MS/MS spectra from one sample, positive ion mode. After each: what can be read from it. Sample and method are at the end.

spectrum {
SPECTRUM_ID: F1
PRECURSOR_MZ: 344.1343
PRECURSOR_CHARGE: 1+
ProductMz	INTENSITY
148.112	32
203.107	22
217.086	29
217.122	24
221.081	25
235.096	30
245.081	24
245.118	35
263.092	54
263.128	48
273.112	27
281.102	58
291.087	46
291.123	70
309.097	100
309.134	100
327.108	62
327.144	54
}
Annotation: Composition C15H22NO8+; not identified further. Elutes at 3.6 min.
Peak assignments: 327.108: C15H19O8+ (NH3 lost); 309.097: C15H17O7+ (H2O + NH3 lost); 291.087: C15H15O6+ (2 H2O + NH3 lost); 281.102: C14H17O6+ (CH5NO2 lost); 263.092: C14H15O5+ (CH7NO3 lost); 245.081: C14H13O4+ (CH9NO4 lost); 235.096: C13H15O4+ (C2H7NO4 lost); 221.081: C12H13O4+ (C3H9NO4 lost); 217.122: C14H17O2+ (CH5NO6 lost); 217.086: C13H13O3+ (C2H9NO5 lost); 203.107: C13H15O2+ (C2H7NO6 lost)

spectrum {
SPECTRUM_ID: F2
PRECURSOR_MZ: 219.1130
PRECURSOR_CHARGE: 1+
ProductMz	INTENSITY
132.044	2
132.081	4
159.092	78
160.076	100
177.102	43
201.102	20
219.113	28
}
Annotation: C12H15N2O2+; most likely C12H14N2O2 as [M+H]+. No structure assigned. Class: Indoles and derivatives. Elutes at 3.9 min.
Ranked candidates for C12H14N2O2 [M+H]+: N-Acetylserotonin, CC(=O)NCCc1c[nH]c2ccc(O)cc12 (0.11); 3a-acetoxyl-1,2,3,3a,8,8a-hexahydropyrrolo-[2,3-b]indol, CC(=O)OC12CCNC1Nc1ccccc12 (0.03); something else (0.86)
Peak assignments: 219.113: C12H15N2O2+ (precursor); 201.102: C12H13N2O+ (H2O lost); 177.102: C10H13N2O+ (C2H2O lost); 160.076: C10H10NO+ (C2H5NO lost); 159.092: C10H11N2+ (C2H4O2 lost); 132.081: C9H10N+ (C3H5NO2 lost)

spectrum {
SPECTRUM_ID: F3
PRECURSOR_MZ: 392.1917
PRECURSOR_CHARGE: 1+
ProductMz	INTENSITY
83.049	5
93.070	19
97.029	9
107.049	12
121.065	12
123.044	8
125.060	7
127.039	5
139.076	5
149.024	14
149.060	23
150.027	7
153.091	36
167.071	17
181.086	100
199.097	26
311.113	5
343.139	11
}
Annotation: C17H30NO9+; most likely C17H26O9 as [M+NH4]+. No structure assigned. Elutes at 4.0 min.
Peak assignments: 343.139: C16H23O8+ (CH7NO lost); 311.113: C15H19O7+ (C2H11NO2 lost); 199.097: C10H15O4+ (C7H15NO5 lost); 181.086: C10H13O3+; 167.071: C9H11O3+; 153.091: C9H13O2+; 149.060: C9H9O2+; 149.024: C8H5O3+; 139.076: C8H11O2+; 127.039: C6H7O3+; 125.060: C7H9O2+; 123.044: C7H7O2+; 121.065: C8H9O+; 107.049: C7H7O+; 97.029: C5H5O2+; 93.070: C7H9+; 83.049: C5H7O+

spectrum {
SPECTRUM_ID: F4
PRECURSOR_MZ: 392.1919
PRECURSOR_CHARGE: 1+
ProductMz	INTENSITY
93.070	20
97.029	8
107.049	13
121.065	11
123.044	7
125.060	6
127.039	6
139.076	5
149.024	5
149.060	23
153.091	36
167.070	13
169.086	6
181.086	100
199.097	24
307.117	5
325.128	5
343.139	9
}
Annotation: C17H30NO9+; most likely C17H26O9 as [M+NH4]+. No structure assigned. Elutes at 4.3 min.
Peak assignments: 343.139: C16H23O8+ (CH7NO lost); 325.128: C16H21O7+ (CH9NO2 lost); 307.117: C16H19O6+ (CH11NO3 lost); 199.097: C10H15O4+ (C7H15NO5 lost); 181.086: C10H13O3+; 169.086: C9H13O3+; 167.070: C9H11O3+; 153.091: C9H13O2+; 149.060: C9H9O2+; 149.024: C8H5O3+; 139.076: C8H11O2+; 127.039: C6H7O3+; 125.060: C7H9O2+; 123.044: C7H7O2+; 121.065: C8H9O+; 107.049: C7H7O+; 97.029: C5H5O2+; 93.070: C7H9+

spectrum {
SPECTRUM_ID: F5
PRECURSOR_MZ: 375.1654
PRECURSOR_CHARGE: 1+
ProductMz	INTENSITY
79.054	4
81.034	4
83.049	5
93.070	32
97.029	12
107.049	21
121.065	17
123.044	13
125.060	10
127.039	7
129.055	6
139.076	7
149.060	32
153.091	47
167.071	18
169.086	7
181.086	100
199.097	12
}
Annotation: C17H27O9+; most likely C17H26O9 as [M+H]+. No structure assigned. Elutes at 4.3 min.
Peak assignments: 199.097: C10H15O4+ (C7H12O5 lost); 181.086: C10H13O3+ (C7H14O6 lost); 169.086: C9H13O3+; 167.071: C9H11O3+; 153.091: C9H13O2+; 149.060: C9H9O2+; 139.076: C8H11O2+; 129.055: C6H9O3+; 127.039: C6H7O3+; 125.060: C7H9O2+; 123.044: C7H7O2+; 121.065: C8H9O+; 107.049: C7H7O+; 97.029: C5H5O2+; 93.070: C7H9+; 83.049: C5H7O+; 81.034: C5H5O+

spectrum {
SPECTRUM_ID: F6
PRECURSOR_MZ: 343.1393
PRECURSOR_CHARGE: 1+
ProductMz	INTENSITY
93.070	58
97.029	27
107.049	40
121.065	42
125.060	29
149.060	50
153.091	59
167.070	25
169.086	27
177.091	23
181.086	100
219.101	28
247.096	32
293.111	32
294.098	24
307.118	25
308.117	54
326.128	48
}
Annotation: Composition C16H23O8+; not identified further. Elutes at 4.3 min.
Peak assignments: 307.118: C16H19O6+ (2 H2O lost); 247.096: C14H15O4+ (C2H8O4 lost); 219.101: C13H15O3+ (C3H8O5 lost); 181.086: C10H13O3+ (C6H10O5 lost); 177.091: C11H13O2+ (C5H10O6 lost); 169.086: C9H13O3+ (C7H10O5 lost); 167.070: C9H11O3+ (C7H12O5 lost); 153.091: C9H13O2+ (C7H10O6 lost); 149.060: C9H9O2+ (C7H14O6 lost); 125.060: C7H9O2+; 121.065: C8H9O+; 107.049: C7H7O+; 97.029: C5H5O2+; 93.070: C7H9+

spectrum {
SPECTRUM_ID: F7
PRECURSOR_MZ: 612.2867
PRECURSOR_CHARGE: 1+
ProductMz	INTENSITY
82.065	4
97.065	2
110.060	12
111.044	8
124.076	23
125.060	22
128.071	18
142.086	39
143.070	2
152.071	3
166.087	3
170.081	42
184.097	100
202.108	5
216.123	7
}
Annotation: Best ion formula, uncertain: C26H46NO15+. Class: Organooxygen compounds. Elutes at 4.4 min.
Peak assignments: 216.123: C10H18NO4+; 202.108: C9H16NO4+; 184.097: C9H14NO3+; 170.081: C8H12NO3+; 142.086: C7H12NO2+; 128.071: C6H10NO2+; 125.060: C7H9O2+; 124.076: C7H10NO+; 111.044: C6H7O2+; 110.060: C6H8NO+

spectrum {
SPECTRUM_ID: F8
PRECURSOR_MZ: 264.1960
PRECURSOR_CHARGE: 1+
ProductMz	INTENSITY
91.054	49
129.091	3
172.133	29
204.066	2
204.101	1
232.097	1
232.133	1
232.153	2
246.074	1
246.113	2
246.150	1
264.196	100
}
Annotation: C16H26NO2+; most likely C16H26NO2 as [M]+. No structure assigned. Elutes at 4.5 min.
Ranked candidates: COC(=O)CCCCC[N+](C)(C)Cc1ccccc1 as [M]+ (in silico) (0.21); methyl 6-[benzyl(ethyl)amino]hexanoate, CCN(CCCCCC(=O)OC)Cc1ccccc1 as [M+H]+ (0.09); something else (0.70)
Peak assignments: 264.196: C16H26NO2+ (precursor); 172.133: C9H18NO2+ (C7H8 lost); 129.091: C7H13O2+ (C9H13N lost); 91.054: C7H7+ (C9H19NO2 lost)

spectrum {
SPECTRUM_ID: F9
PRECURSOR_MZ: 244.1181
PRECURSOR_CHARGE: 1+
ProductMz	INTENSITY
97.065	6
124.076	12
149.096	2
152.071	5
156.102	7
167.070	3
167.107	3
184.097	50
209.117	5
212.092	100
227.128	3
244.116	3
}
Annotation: C11H18NO5+; most likely C11H17NO5 as [M+H]+. No structure assigned. Class: Carboxylic acids and derivatives. Elutes at 4.6 min.
Peak assignments: 244.116: C11H18NO5+ (precursor); 212.092: C10H14NO4+ (CH4O lost); 184.097: C9H14NO3+ (C2H4O2 lost); 156.102: C8H14NO2+ (C3H4O3 lost); 152.071: C8H10NO2+ (C3H8O3 lost); 124.076: C7H10NO+ (C4H8O4 lost); 97.065: C6H9O+ (C5H9NO4 lost)

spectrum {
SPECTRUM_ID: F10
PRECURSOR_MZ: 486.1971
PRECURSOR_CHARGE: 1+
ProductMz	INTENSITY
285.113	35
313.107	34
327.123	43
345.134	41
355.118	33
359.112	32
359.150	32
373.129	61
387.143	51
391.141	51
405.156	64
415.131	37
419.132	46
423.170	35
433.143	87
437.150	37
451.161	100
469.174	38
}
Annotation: Composition C22H32NO11+; not identified further. Elutes at 4.9 min.
Peak assignments: 451.161: C22H27O10+ (H2O + NH3 lost); 405.156: C21H25O8+ (CH7NO3 lost); 387.143: C21H23O7+ (CH9NO4 lost); 373.129: C20H21O7+ (C2H11NO4 lost); 359.150: C20H23O6+ (C2H9NO5 lost); 355.118: C20H19O6+ (C2H13NO5 lost); 345.134: C19H21O6+ (C3H11NO5 lost); 327.123: C19H19O5+ (C3H13NO6 lost)

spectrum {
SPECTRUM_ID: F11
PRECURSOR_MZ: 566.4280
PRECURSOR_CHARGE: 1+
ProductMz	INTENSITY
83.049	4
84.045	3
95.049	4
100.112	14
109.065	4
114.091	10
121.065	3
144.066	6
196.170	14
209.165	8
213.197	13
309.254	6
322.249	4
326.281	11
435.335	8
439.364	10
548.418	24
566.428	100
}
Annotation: Best ion formula, uncertain: C30H56N5O5+. Elutes at 4.9 min.
Peak assignments: 566.428: C30H56N5O5+ (precursor); 548.418: C30H54N5O4+ (H2O lost); 439.364: C24H47N4O3+ (C6H9NO2 lost); 326.281: C18H36N3O2+; 322.249: C18H32N3O2+; 309.254: C18H33N2O2+; 213.197: C12H25N2O+; 209.165: C12H21N2O+; 196.170: C12H22NO+; 144.066: C6H10NO3+; 121.065: C8H9O+; 114.091: C6H12NO+; 109.065: C7H9O+; 100.112: C6H14N+; 95.049: C6H7O+; 84.045: C4H6NO+; 83.049: C5H7O+

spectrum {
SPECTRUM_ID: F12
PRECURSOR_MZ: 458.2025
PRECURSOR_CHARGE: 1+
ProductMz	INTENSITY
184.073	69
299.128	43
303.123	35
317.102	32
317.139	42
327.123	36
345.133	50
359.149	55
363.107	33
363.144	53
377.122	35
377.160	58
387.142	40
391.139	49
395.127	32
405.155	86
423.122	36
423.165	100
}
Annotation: Unassigned. Elutes at 4.9 min.

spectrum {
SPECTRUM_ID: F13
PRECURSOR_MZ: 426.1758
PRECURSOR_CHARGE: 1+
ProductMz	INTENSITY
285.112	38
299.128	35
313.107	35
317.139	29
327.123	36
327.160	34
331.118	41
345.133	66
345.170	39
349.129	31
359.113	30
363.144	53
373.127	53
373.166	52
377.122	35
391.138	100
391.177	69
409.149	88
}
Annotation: C20H28NO9+; most likely C20H24O9 as [M+NH4]+. No structure assigned. Elutes at 5.1 min.
Peak assignments: 409.149: C20H25O9+ (NH3 lost); 391.138: C20H23O8+ (H2O + NH3 lost); 363.144: C19H23O7+ (CH5NO2 lost); 359.113: C19H19O7+ (CH9NO2 lost); 349.129: C18H21O7+ (C2H7NO2 lost); 345.133: C19H21O6+ (CH7NO3 lost); 331.118: C18H19O6+ (C2H9NO3 lost); 327.123: C19H19O5+ (CH9NO4 lost); 317.139: C18H21O5+ (C2H7NO4 lost); 313.107: C18H17O5+ (C2H11NO4 lost); 299.128: C18H19O4+ (C2H9NO5 lost); 285.112: C17H17O4+ (C3H11NO5 lost)

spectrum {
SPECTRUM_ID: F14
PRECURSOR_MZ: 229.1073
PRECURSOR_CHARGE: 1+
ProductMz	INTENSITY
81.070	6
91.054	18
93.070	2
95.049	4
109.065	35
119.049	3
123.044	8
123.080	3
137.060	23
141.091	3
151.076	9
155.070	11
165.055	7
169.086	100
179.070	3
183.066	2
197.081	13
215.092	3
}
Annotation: C11H17O5+; most likely C11H16O5 as [M+H]+. No structure assigned. Elutes at 5.2 min.
Peak assignments: 197.081: C10H13O4+ (CH4O lost); 169.086: C9H13O3+ (C2H4O2 lost); 165.055: C9H9O3+ (C2H8O2 lost); 155.070: C8H11O3+ (C3H6O2 lost); 151.076: C9H11O2+ (C2H6O3 lost); 137.060: C8H9O2+ (C3H8O3 lost); 123.044: C7H7O2+ (C4H10O3 lost); 109.065: C7H9O+ (C4H8O4 lost); 95.049: C6H7O+ (C5H10O4 lost); 91.054: C7H7+ (C4H10O5 lost); 81.070: C6H9+ (C5H8O5 lost)

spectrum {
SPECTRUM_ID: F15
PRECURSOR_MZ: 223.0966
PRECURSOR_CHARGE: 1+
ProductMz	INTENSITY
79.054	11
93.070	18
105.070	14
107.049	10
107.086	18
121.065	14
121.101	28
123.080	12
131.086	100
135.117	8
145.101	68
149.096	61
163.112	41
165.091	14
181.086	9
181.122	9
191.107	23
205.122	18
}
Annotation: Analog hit: 12-hydroxyjasmonic acid | O=C(O)CC1CCC(=O)C1CC=CCCO | [M+H]+ | delta -4.0313 | -H4. So [M+H]+ of C12H14O4. The formula is firmer than the structure. Elutes at 5.4 min.
Peak assignments: 165.091: C10H13O2+ (C2H2O2 lost); 149.096: C10H13O+ (C2H2O3 lost); 145.101: C11H13+ (CH2O4 lost); 135.117: C10H15+ (C2O4 lost); 131.086: C10H11+ (C2H4O4 lost); 123.080: C8H11O+ (C4H4O3 lost); 121.101: C9H13+ (C3H2O4 lost); 121.065: C8H9O+ (C4H6O3 lost); 107.086: C8H11+ (C4H4O4 lost); 107.049: C7H7O+ (C5H8O3 lost); 105.070: C8H9+ (C4H6O4 lost); 93.070: C7H9+ (C5H6O4 lost); 79.054: C6H7+ (C6H8O4 lost)

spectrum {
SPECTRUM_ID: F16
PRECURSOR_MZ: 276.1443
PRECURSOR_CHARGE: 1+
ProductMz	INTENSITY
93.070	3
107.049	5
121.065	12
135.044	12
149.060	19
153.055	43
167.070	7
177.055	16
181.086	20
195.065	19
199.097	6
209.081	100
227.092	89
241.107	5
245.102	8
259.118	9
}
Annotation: C12H22NO6+; most likely C12H18O6 as [M+NH4]+. No structure assigned. Elutes at 5.4 min.
Peak assignments: 259.118: C12H19O6+ (NH3 lost); 245.102: C11H17O6+ (CH5N lost); 241.107: C12H17O5+ (H2O + NH3 lost); 227.092: C11H15O5+ (CH7NO lost); 209.081: C11H13O4+ (CH9NO2 lost); 199.097: C10H15O4+ (C2H7NO2 lost); 195.065: C10H11O4+ (C2H11NO2 lost); 181.086: C10H13O3+ (C2H9NO3 lost); 177.055: C10H9O3+ (C2H13NO3 lost); 167.070: C9H11O3+ (C3H11NO3 lost); 149.060: C9H9O2+ (C3H13NO4 lost); 135.044: C8H7O2+ (C4H15NO4 lost); 121.065: C8H9O+ (C4H13NO5 lost); 107.049: C7H7O+ (C5H15NO5 lost)

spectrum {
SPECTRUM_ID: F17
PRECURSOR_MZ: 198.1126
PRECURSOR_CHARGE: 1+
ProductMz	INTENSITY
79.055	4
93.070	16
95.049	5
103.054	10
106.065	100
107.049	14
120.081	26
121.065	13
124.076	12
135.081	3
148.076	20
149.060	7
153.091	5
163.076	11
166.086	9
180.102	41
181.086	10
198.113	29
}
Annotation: Composition C10H16NO3+; not identified further. Elutes at 5.7 min.
Peak assignments: 198.113: C10H16NO3+ (precursor); 181.086: C10H13O3+ (NH3 lost); 180.102: C10H14NO2+ (H2O lost); 166.086: C9H12NO2+ (CH4O lost); 163.076: C10H11O2+ (H2O + NH3 lost); 153.091: C9H13O2+ (CH3NO lost); 149.060: C9H9O2+ (CH7NO lost); 148.076: C9H10NO+ (CH6O2 lost); 124.076: C7H10NO+ (C3H6O2 lost); 121.065: C8H9O+ (C2H7NO2 lost); 120.081: C8H10N+ (C2H6O3 lost); 107.049: C7H7O+ (C3H9NO2 lost); 106.065: C7H8N+ (C3H8O3 lost); 103.054: C8H7+ (C2H9NO3 lost); 95.049: C6H7O+ (C4H9NO2 lost); 93.070: C7H9+ (C3H7NO3 lost)

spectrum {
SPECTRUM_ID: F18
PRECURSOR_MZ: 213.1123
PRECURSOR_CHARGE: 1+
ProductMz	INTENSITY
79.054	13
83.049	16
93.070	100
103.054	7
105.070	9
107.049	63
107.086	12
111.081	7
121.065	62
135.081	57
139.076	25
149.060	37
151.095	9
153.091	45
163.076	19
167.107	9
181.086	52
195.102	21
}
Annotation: C11H17O4+; most likely C11H16O4 as [M+H]+. No structure assigned. Elutes at 5.8 min.
Peak assignments: 195.102: C11H15O3+ (H2O lost); 181.086: C10H13O3+ (CH4O lost); 167.107: C10H15O2+ (CH2O2 lost); 163.076: C10H11O2+ (CH6O2 lost); 153.091: C9H13O2+ (C2H4O2 lost); 149.060: C9H9O2+ (C2H8O2 lost); 139.076: C8H11O2+ (C3H6O2 lost); 135.081: C9H11O+ (C2H6O3 lost); 121.065: C8H9O+ (C3H8O3 lost); 111.081: C7H11O+ (C4H6O3 lost); 107.086: C8H11+ (C3H6O4 lost); 107.049: C7H7O+ (C4H10O3 lost); 105.070: C8H9+ (C3H8O4 lost); 103.054: C8H7+ (C3H10O4 lost); 93.070: C7H9+ (C4H8O4 lost); 83.049: C5H7O+ (C6H10O3 lost); 79.054: C6H7+ (C5H10O4 lost)

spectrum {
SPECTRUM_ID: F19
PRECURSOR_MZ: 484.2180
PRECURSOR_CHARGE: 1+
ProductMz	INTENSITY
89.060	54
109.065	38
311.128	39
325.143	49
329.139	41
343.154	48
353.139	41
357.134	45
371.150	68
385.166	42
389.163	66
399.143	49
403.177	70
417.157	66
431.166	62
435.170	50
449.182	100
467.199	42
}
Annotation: Composition C23H34NO10+; not identified further. Elutes at 6.1 min.
Peak assignments: 449.182: C23H29O9+ (H2O + NH3 lost); 399.143: C22H23O7+ (CH11NO3 lost); 385.166: C22H25O6+ (CH9NO4 lost); 371.150: C21H23O6+ (C2H11NO4 lost); 357.134: C20H21O6+ (C3H13NO4 lost); 353.139: C21H21O5+ (C2H13NO5 lost); 343.154: C20H23O5+ (C3H11NO5 lost); 325.143: C20H21O4+ (C3H13NO6 lost); 109.065: C7H9O+; 89.060: C4H9O2+

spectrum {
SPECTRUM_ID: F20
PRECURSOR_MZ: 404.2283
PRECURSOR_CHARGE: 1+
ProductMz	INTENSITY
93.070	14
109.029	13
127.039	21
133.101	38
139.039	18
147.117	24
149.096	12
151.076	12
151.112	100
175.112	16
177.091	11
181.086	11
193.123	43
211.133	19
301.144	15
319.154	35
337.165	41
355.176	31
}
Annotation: C19H34NO8+; most likely C19H30O8 as [M+NH4]+. No structure assigned. Class: Fatty Acyls. Elutes at 6.2 min.
Ranked candidates for C19H30O8 [M+NH4]+: CCC=CCC1C(=O)CCC1CC(=O)OCC1OC(OC)C(O)C(O)C1O (in silico) (0.16); something else (0.84)
Peak assignments: 355.176: C18H27O7+ (CH7NO lost); 337.165: C18H25O6+ (CH9NO2 lost); 319.154: C18H23O5+ (CH11NO3 lost); 301.144: C18H21O4+ (CH13NO4 lost); 211.133: C12H19O3+ (C7H15NO5 lost); 193.123: C12H17O2+; 181.086: C10H13O3+; 177.091: C11H13O2+; 175.112: C12H15O+; 151.112: C10H15O+; 151.076: C9H11O2+; 149.096: C10H13O+; 147.117: C11H15+; 139.039: C7H7O3+; 133.101: C10H13+; 127.039: C6H7O3+; 109.029: C6H5O2+; 93.070: C7H9+

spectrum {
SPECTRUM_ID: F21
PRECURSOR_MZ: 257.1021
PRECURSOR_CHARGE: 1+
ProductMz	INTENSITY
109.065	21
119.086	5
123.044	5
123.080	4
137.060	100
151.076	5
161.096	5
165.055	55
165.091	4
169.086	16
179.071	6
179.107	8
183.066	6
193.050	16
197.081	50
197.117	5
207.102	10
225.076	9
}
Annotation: C12H17O6+; most likely C12H16O6 as [M+H]+. No structure assigned. Elutes at 6.3 min.
Peak assignments: 225.076: C11H13O5+ (CH4O lost); 197.081: C10H13O4+ (C2H4O2 lost); 193.050: C10H9O4+ (C2H8O2 lost); 183.066: C9H11O4+ (C3H6O2 lost); 179.107: C11H15O2+ (CH2O4 lost); 179.071: C10H11O3+ (C2H6O3 lost); 169.086: C9H13O3+ (C3H4O3 lost); 165.091: C10H13O2+ (C2H4O4 lost); 165.055: C9H9O3+ (C3H8O3 lost); 161.096: C11H13O+ (CH4O5 lost); 151.076: C9H11O2+ (C3H6O4 lost); 137.060: C8H9O2+ (C4H8O4 lost); 123.080: C8H11O+ (C4H6O5 lost); 123.044: C7H7O2+ (C5H10O4 lost); 119.086: C9H11+ (C3H6O6 lost); 109.065: C7H9O+ (C5H8O5 lost)

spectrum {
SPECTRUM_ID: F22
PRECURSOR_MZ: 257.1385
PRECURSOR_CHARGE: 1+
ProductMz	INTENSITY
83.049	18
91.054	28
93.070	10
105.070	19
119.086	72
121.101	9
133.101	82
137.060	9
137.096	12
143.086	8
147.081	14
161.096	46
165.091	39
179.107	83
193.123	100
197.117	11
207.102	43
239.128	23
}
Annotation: C13H21O5+; most likely C13H20O5 as [M+H]+. No structure assigned. Elutes at 6.5 min.
Peak assignments: 239.128: C13H19O4+ (H2O lost); 207.102: C12H15O3+ (CH6O2 lost); 197.117: C11H17O3+ (C2H4O2 lost); 193.123: C12H17O2+ (CH2O2 + H2O lost); 179.107: C11H15O2+ (C2H6O3 lost); 165.091: C10H13O2+ (C3H8O3 lost); 161.096: C11H13O+ (C2H8O4 lost); 147.081: C10H11O+ (C3H10O4 lost); 143.086: C11H11+ (C2H10O5 lost); 137.096: C9H13O+ (C4H8O4 lost); 137.060: C8H9O2+ (C5H12O3 lost); 133.101: C10H13+ (C3H8O5 lost); 121.101: C9H13+ (C4H8O5 lost); 119.086: C9H11+ (C4H10O5 lost); 105.070: C8H9+ (C5H12O5 lost); 93.070: C7H9+ (C6H12O5 lost); 91.054: C7H7+ (C6H14O5 lost); 83.049: C5H7O+ (C8H14O4 lost)

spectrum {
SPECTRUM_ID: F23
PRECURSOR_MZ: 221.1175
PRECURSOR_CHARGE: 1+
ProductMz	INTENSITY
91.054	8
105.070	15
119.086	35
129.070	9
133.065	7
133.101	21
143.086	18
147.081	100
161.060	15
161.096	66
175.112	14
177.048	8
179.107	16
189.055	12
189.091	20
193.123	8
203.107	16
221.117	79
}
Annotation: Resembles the [M+H]+ spectrum of Methyl jasmonate (CCC=CCC1C(=O)CCC1CC(=O)OC, m/z 225.1485); the precursor differs by -H4. Ion C13H17O3+, neutral C13H16O3. The link is tentative. Elutes at 6.7 min.
Peak assignments: 221.117: C13H17O3+ (precursor); 203.107: C13H15O2+ (H2O lost); 193.123: C12H17O2+ (CO lost); 189.091: C12H13O2+ (CH4O lost); 175.112: C12H15O+ (CH2O2 lost); 161.096: C11H13O+ (C2H4O2 lost); 147.081: C10H11O+ (C3H6O2 lost); 143.086: C11H11+ (C2H6O3 lost); 133.101: C10H13+ (C3H4O3 lost); 129.070: C10H9+ (C3H8O3 lost); 119.086: C9H11+ (C4H6O3 lost); 105.070: C8H9+ (C5H8O3 lost); 91.054: C7H7+ (C6H10O3 lost)

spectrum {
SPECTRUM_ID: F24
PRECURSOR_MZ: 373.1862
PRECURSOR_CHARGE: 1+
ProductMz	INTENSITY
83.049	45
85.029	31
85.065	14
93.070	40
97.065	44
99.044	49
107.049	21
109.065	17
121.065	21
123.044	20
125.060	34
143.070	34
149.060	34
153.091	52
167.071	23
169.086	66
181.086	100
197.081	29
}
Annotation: Composition C18H29O8+; not identified further. Elutes at 6.7 min.
Peak assignments: 197.081: C10H13O4+ (C8H16O4 lost); 181.086: C10H13O3+ (C8H16O5 lost); 169.086: C9H13O3+; 167.071: C9H11O3+; 153.091: C9H13O2+; 149.060: C9H9O2+; 143.070: C7H11O3+; 125.060: C7H9O2+; 123.044: C7H7O2+; 121.065: C8H9O+; 109.065: C7H9O+; 107.049: C7H7O+; 99.044: C5H7O2+; 97.065: C6H9O+; 93.070: C7H9+; 85.065: C5H9O+; 85.029: C4H5O2+; 83.049: C5H7O+

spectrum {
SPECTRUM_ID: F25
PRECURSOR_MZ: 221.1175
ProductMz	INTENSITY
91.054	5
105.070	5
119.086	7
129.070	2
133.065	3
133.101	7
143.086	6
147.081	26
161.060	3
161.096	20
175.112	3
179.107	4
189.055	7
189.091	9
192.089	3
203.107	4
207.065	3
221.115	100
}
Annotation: Unassigned. Elutes at 6.8 min.

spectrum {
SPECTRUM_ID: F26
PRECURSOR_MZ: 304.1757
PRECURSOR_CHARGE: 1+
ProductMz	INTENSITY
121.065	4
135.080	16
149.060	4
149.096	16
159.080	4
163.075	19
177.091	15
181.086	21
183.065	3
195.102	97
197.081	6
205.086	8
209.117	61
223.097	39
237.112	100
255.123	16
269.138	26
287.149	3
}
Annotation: Composition C14H26NO6+; not identified further. Elutes at 6.8 min.
Peak assignments: 269.138: C14H21O5+ (H2O + NH3 lost); 255.123: C13H19O5+ (CH7NO lost); 237.112: C13H17O4+ (CH9NO2 lost); 223.097: C12H15O4+ (C2H11NO2 lost); 209.117: C12H17O3+ (C2H9NO3 lost); 205.086: C12H13O3+ (C2H13NO3 lost); 195.102: C11H15O3+ (C3H11NO3 lost); 177.091: C11H13O2+ (C3H13NO4 lost); 163.075: C10H11O2+ (C4H15NO4 lost); 149.096: C10H13O+ (C4H13NO5 lost); 149.060: C9H9O2+ (C5H17NO4 lost); 135.080: C9H11O+ (C5H15NO5 lost)

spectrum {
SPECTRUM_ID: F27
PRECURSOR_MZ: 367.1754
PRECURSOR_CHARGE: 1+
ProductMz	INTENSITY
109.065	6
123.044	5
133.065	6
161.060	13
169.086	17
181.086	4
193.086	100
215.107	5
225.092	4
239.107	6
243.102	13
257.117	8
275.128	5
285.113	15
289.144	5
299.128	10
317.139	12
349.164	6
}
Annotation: C19H27O7+; most likely C19H26O7 as [M+H]+. No structure assigned. Elutes at 6.9 min.
Peak assignments: 349.164: C19H25O6+ (H2O lost); 317.139: C18H21O5+ (CH6O2 lost); 299.128: C18H19O4+ (CH8O3 lost); 289.144: C17H21O4+ (C2H6O3 lost); 285.113: C17H17O4+ (C2H10O3 lost); 275.128: C16H19O4+ (C3H8O3 lost); 257.117: C16H17O3+ (C3H10O4 lost); 239.107: C16H15O2+ (C3H12O5 lost); 215.107: C14H15O2+ (C5H12O5 lost); 193.086: C11H13O3+ (C8H14O4 lost); 181.086: C10H13O3+ (C9H14O4 lost); 169.086: C9H13O3+ (C10H14O4 lost); 161.060: C10H9O2+; 133.065: C9H9O+; 123.044: C7H7O2+; 109.065: C7H9O+

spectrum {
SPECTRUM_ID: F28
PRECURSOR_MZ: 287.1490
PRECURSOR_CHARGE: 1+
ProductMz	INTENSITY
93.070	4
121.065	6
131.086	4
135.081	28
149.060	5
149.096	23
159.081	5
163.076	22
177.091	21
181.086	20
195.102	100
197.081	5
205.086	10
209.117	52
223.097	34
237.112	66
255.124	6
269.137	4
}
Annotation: C14H23O6+; most likely C14H22O6 as [M+H]+. No structure assigned. Elutes at 6.9 min.
Peak assignments: 255.124: C13H19O5+ (CH4O lost); 237.112: C13H17O4+ (CH6O2 lost); 223.097: C12H15O4+ (C2H8O2 lost); 209.117: C12H17O3+ (C2H6O3 lost); 205.086: C12H13O3+ (C2H10O3 lost); 197.081: C10H13O4+ (C4H10O2 lost); 195.102: C11H15O3+ (C3H8O3 lost); 181.086: C10H13O3+ (C4H10O3 lost); 177.091: C11H13O2+ (C3H10O4 lost); 159.081: C11H11O+ (C3H12O5 lost); 149.096: C10H13O+ (C4H10O5 lost); 149.060: C9H9O2+ (C5H14O4 lost); 135.081: C9H11O+ (C5H12O5 lost); 121.065: C8H9O+ (C6H14O5 lost)

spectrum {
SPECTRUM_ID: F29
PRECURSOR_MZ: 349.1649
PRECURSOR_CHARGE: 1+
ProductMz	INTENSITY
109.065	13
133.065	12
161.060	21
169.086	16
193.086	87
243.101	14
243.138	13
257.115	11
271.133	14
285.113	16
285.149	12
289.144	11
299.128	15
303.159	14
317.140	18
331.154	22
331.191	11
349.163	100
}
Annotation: Composition C19H25O6+; not identified further. Elutes at 6.9 min.
Peak assignments: 349.163: C19H25O6+ (precursor); 331.154: C19H23O5+ (H2O lost); 317.140: C18H21O5+ (CH4O lost); 303.159: C18H23O4+ (CH2O2 lost); 299.128: C18H19O4+ (CH6O2 lost); 289.144: C17H21O4+ (C2H4O2 lost); 285.149: C18H21O3+ (CH2O2 + H2O lost); 285.113: C17H17O4+ (C2H8O2 lost); 271.133: C17H19O3+ (C2H6O3 lost); 243.138: C16H19O2+ (C3H6O4 lost); 243.101: C15H15O3+ (C4H10O3 lost); 193.086: C11H13O3+ (C8H12O3 lost); 169.086: C9H13O3+ (C10H12O3 lost); 161.060: C10H9O2+ (C9H16O4 lost); 133.065: C9H9O+; 109.065: C7H9O+

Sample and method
Source given for the study: Ocean Environmental Samples
Mass spectrometer: Q Exactive
This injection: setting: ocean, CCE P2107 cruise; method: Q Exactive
Study: 220420 CCEP2107JA EnvMetabOrbi
Keywords: Ocean
